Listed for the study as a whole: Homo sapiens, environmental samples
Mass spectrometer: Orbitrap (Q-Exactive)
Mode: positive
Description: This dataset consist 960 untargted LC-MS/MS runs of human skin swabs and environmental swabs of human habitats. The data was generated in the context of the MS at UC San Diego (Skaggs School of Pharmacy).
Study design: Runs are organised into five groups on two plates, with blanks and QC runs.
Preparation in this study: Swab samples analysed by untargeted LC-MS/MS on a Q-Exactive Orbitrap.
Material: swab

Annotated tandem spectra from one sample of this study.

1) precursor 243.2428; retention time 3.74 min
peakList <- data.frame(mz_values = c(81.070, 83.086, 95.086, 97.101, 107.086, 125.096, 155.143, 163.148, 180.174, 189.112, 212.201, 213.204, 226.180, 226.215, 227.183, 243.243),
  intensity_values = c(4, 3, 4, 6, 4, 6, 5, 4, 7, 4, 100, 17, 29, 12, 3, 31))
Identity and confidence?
Likely formula C14H30N2O ([M+H]+, ion C14H31N2O+). Estimated probability 0.99.

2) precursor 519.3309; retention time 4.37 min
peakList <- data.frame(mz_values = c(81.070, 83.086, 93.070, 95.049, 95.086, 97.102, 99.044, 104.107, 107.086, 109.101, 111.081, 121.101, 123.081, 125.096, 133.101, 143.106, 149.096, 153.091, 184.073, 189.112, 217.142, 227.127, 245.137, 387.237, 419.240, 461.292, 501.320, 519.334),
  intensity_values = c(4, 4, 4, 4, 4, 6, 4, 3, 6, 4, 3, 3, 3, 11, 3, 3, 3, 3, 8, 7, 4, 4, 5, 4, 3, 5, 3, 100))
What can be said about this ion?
Formula only (level 4): C30H46O7, [M+H]+.

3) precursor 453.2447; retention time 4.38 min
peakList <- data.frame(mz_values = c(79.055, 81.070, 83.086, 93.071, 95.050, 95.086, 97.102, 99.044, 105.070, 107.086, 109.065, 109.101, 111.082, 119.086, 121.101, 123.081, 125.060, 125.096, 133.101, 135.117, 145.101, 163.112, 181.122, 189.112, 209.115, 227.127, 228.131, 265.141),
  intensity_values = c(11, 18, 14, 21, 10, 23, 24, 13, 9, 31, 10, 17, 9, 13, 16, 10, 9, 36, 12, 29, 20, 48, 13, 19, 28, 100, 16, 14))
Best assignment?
Composition C22H38NaO8+; not identified further. This ion alone may not settle the call. Estimated probability 0.91.

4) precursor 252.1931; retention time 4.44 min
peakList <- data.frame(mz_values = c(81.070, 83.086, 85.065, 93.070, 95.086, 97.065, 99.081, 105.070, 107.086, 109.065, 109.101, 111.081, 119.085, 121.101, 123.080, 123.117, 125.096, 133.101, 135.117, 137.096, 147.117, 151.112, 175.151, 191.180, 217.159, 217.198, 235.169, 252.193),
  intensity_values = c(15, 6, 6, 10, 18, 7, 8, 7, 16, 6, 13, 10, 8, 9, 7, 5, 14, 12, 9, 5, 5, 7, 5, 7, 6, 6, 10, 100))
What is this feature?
Composition C13H27NNaO2+; not identified further. This ion alone may not settle the call. Estimated probability 0.98.

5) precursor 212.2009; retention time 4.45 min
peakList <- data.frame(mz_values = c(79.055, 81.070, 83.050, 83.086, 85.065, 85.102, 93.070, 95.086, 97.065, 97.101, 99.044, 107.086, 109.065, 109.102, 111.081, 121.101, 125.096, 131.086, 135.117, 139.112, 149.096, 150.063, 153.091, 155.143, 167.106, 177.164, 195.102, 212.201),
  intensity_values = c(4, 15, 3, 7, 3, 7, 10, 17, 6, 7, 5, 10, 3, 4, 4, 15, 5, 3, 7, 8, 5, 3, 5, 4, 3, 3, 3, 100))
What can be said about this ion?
Peaks explained: 95.086 C7H11+, 93.070 C7H9+, 81.070 C6H9+. Composition C13H26NO+; not identified further. Estimated probability 0.99.

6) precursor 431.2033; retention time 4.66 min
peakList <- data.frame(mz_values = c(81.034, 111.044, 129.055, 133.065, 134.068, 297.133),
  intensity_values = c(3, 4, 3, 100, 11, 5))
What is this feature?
Likely formula C24H30O7 ([M+H]+, ion C24H31O7+). Estimated probability 0.92.

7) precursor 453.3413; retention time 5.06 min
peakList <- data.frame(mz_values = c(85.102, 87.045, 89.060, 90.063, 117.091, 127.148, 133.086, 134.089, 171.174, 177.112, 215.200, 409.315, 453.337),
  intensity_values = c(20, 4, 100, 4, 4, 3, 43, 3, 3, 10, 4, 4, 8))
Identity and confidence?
Fragment formulas: 177.112 C8H17O4+, 133.086 C6H13O3+, 89.060 C4H9O2+, 85.102 C6H13+. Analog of Laureth-5 (CCCCCCCCCCCCOCCOCCOCCOCCOCCO); mass difference +46.0055, +CH2O2. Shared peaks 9, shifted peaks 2. Ion C23H49O8+, neutral C23H48O8. The scaffold is a hypothesis.

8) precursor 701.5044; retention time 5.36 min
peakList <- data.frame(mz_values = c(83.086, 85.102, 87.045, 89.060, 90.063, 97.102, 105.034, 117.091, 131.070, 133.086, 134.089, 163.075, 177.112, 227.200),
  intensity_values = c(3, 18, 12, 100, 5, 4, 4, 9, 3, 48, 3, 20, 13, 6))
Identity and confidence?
Composition C35H73O13+; not identified further. Estimated probability 0.99.

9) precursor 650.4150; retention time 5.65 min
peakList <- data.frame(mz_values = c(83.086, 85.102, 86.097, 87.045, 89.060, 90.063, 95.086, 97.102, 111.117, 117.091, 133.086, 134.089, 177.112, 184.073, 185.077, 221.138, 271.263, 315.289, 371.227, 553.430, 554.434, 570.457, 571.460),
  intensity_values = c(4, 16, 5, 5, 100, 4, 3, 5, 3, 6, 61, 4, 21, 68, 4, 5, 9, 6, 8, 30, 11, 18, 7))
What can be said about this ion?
Lipid: PC O-28:7 (C36H60NO7P, [M+H]+).

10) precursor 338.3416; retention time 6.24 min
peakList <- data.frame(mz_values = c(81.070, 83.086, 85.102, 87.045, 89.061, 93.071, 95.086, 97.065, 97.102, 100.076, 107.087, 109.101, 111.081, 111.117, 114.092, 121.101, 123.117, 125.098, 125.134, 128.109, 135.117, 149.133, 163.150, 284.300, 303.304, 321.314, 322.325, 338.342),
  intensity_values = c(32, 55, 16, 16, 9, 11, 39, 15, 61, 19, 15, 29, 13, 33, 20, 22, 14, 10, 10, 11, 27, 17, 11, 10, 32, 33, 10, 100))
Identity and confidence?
Fragments: 97.102 C7H13+, 83.086 C6H11+. C22H43NO, seen as [M+H]+: FA 22:1 amide.
